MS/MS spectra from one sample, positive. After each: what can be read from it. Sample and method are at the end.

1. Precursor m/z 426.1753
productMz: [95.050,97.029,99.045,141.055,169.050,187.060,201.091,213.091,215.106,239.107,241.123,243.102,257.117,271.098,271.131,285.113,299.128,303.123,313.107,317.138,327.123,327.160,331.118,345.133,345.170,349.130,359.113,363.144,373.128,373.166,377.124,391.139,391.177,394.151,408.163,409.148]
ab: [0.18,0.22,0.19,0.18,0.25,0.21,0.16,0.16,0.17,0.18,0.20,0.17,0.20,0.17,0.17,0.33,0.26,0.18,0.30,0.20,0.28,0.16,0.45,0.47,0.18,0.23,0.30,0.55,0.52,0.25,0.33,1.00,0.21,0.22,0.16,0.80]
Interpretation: Peaks explained: 391.139 C20H23O8+, 373.128 C20H21O7+, 363.144 C19H23O7+, 345.133 C19H21O6+. Composition C20H28NO9+; not identified further. (p = 1.00). Retention time: 286 s.

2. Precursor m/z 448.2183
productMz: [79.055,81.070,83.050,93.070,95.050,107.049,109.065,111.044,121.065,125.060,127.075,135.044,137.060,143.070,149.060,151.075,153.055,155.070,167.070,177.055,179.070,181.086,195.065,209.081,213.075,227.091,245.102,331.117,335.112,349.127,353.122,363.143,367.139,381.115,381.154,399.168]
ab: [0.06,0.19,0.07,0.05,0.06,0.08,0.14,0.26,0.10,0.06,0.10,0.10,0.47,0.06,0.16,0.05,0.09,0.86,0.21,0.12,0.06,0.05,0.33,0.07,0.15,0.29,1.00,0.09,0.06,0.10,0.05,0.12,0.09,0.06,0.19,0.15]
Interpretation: Fragment formulas: 245.102 C11H17O6+, 195.065 C10H11O4+, 167.070 C9H11O3+, 155.070 C8H11O3+, 137.060 C8H9O2+, 111.044 C6H7O2+. Ion C20H34NO10+, likely [M+NH4]+ of C20H30O10; structure open. (p = 0.94). Retention time: 302 s.

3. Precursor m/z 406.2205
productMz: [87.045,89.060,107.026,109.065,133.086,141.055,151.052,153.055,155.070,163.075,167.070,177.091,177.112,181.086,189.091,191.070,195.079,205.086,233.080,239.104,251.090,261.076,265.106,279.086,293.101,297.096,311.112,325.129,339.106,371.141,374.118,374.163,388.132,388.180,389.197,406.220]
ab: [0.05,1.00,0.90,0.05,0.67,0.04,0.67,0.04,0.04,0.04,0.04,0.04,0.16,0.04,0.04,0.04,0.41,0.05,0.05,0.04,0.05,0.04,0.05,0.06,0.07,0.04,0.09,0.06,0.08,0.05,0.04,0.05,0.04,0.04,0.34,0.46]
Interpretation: Fragments: 151.052 C6H12ClO2+, 133.086 C6H13O3+, 107.026 C4H8ClO+, 89.060 C4H9O2+. Ion C16H37ClNO8+, likely [M+NH4]+ of C16H33ClO8; structure open. (p = 0.96). Retention time: 303 s.
Chance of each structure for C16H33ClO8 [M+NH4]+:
OCCOCCOCCOCCOCCOCCOCCOCCCl (47%)
none of these (53%)

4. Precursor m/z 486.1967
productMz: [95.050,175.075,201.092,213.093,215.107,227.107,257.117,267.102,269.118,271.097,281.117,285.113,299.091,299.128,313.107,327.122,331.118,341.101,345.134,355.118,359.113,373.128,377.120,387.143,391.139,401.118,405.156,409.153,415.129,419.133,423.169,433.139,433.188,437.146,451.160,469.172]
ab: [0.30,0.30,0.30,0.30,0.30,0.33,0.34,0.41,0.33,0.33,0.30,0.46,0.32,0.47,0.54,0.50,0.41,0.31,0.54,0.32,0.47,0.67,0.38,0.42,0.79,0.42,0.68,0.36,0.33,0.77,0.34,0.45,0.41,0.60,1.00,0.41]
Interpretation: Peaks explained: 451.160 C22H27O10+, 405.156 C21H25O8+, 391.139 C20H23O8+. Ion C22H32NO11+, likely [M+NH4]+ of C22H28O11; structure open. (p = 0.98). Retention time: 311 s.

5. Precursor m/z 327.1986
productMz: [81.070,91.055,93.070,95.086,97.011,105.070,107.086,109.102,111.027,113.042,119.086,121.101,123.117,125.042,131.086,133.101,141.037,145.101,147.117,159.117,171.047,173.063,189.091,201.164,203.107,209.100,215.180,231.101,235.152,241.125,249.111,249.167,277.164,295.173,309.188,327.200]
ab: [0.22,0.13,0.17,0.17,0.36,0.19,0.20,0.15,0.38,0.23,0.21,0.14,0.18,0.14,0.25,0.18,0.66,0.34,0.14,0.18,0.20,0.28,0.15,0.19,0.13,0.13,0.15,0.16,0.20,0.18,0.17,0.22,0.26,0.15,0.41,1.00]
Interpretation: Fragment formulas: 309.188 C18H29O2S+, 173.063 C8H13O2S+, 145.101 C11H13+, 141.037 C7H9OS+, 111.027 C6H7S+, 97.011 C5H5S+. Composition C18H31O3S+; not identified further. (p = 0.95). Retention time: 313 s.

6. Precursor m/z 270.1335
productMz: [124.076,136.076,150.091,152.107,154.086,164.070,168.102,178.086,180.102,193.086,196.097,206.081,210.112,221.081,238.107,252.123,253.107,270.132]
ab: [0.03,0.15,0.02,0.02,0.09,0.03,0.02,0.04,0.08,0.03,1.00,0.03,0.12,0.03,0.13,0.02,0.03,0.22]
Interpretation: Composition C13H20NO5+; not identified further. (p = 1.00). Retention time: 315 s.

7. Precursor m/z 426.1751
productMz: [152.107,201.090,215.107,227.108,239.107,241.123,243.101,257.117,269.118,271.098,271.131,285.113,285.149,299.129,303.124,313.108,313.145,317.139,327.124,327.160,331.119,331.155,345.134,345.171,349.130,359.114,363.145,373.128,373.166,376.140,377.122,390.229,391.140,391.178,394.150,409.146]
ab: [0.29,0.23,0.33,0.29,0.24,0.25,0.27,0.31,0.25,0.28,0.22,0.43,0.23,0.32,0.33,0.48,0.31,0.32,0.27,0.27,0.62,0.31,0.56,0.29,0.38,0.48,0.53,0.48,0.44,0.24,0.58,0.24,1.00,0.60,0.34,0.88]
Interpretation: Assigned ions: 391.140 C20H23O8+, 373.128 C20H21O7+, 363.145 C19H23O7+, 359.114 C19H19O7+, 345.134 C19H21O6+, 331.119 C18H19O6+. Composition C20H28NO9+; not identified further. (p = 1.00). Retention time: 317 s.

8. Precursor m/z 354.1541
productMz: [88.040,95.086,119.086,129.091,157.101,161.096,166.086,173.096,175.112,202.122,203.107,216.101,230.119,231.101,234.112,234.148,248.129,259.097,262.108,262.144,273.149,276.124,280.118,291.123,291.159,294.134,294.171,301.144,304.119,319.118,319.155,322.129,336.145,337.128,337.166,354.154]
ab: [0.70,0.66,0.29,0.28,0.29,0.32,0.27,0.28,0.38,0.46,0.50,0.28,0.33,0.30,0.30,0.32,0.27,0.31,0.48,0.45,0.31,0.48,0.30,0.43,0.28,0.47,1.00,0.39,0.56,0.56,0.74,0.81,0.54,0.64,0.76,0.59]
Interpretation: Assigned ions: 322.129 C16H20NO6+, 95.086 C7H11+, 88.040 C3H6NO2+. Composition C17H24NO7+; not identified further. (p = 0.91). Retention time: 322 s.

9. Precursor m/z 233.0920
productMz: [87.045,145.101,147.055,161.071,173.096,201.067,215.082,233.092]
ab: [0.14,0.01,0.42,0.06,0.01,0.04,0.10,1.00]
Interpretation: Peaks explained: 215.082 C12H11N2O2+, 147.055 C8H7N2O+, 87.045 C4H7O2+. Ion C12H13N2O3+, likely [M+H]+ of C12H12N2O3; structure open. (p = 0.97). Retention time: 323 s.
Chance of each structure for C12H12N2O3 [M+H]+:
methyl 3-(4-oxoquinazolin-3-yl)propanoate, COC(=O)CCn1cnc2ccccc2c1=O (23%)
none of these (77%)

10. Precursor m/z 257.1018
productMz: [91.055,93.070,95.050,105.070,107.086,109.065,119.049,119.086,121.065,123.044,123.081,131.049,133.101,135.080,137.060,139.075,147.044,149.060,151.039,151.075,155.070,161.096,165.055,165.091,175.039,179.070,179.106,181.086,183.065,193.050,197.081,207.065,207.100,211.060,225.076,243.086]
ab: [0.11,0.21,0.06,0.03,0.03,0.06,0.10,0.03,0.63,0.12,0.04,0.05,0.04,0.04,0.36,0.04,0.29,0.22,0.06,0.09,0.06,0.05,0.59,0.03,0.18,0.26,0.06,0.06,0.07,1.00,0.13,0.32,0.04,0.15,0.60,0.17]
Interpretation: Fragments: 225.076 C11H13O5+, 193.050 C10H9O4+, 121.065 C8H9O+. Ion C12H17O6+, likely [M+H]+ of C12H16O6; structure open. (p = 0.99). Retention time: 329 s.

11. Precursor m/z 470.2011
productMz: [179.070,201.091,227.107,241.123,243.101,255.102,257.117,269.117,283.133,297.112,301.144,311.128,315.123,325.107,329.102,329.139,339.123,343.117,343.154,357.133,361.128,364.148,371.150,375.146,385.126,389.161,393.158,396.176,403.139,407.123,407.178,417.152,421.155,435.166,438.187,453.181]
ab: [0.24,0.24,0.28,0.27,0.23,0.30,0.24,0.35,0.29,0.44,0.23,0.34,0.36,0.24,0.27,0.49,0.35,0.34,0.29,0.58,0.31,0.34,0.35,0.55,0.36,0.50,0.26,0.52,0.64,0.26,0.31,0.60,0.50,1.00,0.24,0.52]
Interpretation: Peaks explained: 435.166 C22H27O9+, 403.139 C21H23O8+, 389.161 C21H25O7+, 375.146 C20H23O7+, 339.123 C20H19O5+, 329.139 C19H21O5+. Ion C22H32NO10+, likely [M+NH4]+ of C22H28O10; structure open. (p = 0.96). Retention time: 329 s.

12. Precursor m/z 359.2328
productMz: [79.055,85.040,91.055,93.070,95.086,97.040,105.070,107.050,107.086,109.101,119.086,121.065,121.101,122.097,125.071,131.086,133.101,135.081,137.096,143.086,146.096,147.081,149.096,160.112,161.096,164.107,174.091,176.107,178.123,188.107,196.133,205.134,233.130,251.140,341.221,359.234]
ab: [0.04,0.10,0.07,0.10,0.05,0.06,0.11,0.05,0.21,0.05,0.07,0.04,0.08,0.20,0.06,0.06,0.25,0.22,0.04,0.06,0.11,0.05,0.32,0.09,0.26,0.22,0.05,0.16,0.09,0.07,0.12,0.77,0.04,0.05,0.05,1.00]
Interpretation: Peaks explained: 205.134 C12H17N2O+, 161.096 C11H13O+, 149.096 C10H13O+, 133.101 C10H13+. Ion C21H31N2O3+, likely [M+H]+ of C21H30N2O3; structure open. (p = 0.82). Retention time: 331 s.

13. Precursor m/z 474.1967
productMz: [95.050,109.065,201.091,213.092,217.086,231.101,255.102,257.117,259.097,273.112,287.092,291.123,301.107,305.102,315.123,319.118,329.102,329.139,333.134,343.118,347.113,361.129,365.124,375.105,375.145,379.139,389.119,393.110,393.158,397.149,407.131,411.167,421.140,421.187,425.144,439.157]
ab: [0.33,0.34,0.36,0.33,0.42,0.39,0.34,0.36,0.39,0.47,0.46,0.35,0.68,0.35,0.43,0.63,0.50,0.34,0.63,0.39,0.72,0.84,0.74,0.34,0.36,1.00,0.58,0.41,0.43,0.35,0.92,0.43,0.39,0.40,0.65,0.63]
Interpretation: Peaks explained: 379.139 C19H23O8+, 365.124 C18H21O8+, 361.129 C19H21O7+, 347.113 C18H19O7+. Ion C21H32NO11+, likely [M+NH4]+ of C21H28O11; structure open. (p = 0.91). Retention time: 339 s.

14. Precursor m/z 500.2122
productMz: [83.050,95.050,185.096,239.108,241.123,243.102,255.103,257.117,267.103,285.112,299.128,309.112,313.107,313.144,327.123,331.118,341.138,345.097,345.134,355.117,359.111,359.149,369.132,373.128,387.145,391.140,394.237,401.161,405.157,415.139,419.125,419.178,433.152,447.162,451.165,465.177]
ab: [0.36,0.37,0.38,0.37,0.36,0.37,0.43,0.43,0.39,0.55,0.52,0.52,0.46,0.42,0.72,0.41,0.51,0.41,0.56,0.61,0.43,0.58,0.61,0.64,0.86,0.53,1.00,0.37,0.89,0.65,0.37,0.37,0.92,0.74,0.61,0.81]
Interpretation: Ion C23H34NO11+, likely [M+NH4]+ of C23H30O11; structure open. (p = 0.97). Retention time: 340 s.
Chance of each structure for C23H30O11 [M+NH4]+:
COC(=O)C12OCC34C(CC5C(C)CC(=O)C(O)C5(C)C3C(O)C1O)OC(=O)C(OC(C)=O)C24 (9%)
C=C(C)C1CC2OC(=O)C(OC(C)=O)C3C4(C(=O)OC)OCC23C(C(O)C4O)C1(C)CC(=O)O (4%)
none of these (87%)

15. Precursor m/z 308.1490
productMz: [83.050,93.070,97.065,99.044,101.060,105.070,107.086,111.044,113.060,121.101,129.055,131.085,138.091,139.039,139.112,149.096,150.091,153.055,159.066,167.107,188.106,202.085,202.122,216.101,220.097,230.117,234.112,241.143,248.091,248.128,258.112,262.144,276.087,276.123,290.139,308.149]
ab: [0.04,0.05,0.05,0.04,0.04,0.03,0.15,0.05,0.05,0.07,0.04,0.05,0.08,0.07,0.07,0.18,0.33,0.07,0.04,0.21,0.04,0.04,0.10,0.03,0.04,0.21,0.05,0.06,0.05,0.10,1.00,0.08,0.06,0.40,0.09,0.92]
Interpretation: Fragments: 258.112 C15H16NO3+, 230.117 C14H16NO2+, 167.107 C10H15O2+, 150.091 C9H12NO+, 149.096 C10H13O+, 107.086 C8H11+. Composition C16H22NO5+; not identified further. (p = 1.00). Retention time: 341 s.

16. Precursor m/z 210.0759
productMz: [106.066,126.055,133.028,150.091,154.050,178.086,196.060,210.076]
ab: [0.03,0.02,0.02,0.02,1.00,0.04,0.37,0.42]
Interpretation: Assigned ions: 196.060 C9H10NO4+, 154.050 C7H8NO3+. Composition C10H12NO4+; not identified further. (p = 1.00). Retention time: 342 s.

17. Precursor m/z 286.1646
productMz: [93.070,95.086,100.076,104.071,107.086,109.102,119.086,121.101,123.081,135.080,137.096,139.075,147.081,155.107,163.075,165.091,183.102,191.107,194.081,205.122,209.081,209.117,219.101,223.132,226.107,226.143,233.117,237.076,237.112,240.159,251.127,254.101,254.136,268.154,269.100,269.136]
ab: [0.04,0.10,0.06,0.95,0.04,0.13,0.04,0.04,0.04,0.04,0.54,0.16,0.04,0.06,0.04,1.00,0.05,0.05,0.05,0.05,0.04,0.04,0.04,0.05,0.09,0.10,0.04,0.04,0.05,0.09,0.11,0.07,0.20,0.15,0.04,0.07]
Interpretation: Assigned ions: 165.091 C10H13O2+, 137.096 C9H13O+, 104.071 C4H10NO2+. Composition C14H24NO5+; not identified further. (p = 0.99). Retention time: 342 s.

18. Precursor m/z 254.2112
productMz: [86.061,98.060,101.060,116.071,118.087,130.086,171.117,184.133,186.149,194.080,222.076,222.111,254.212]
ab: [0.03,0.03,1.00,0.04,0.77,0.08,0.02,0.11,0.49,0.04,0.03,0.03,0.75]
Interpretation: Assigned ions: 186.149 C10H20NO2+, 118.087 C5H12NO2+, 101.060 C5H9O2+. Composition C15H28NO2+; not identified further. (p = 1.00). Retention time: 348 s.

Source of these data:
Source given for the study: environmental samples
Acquired on: Q Exactive
Sample: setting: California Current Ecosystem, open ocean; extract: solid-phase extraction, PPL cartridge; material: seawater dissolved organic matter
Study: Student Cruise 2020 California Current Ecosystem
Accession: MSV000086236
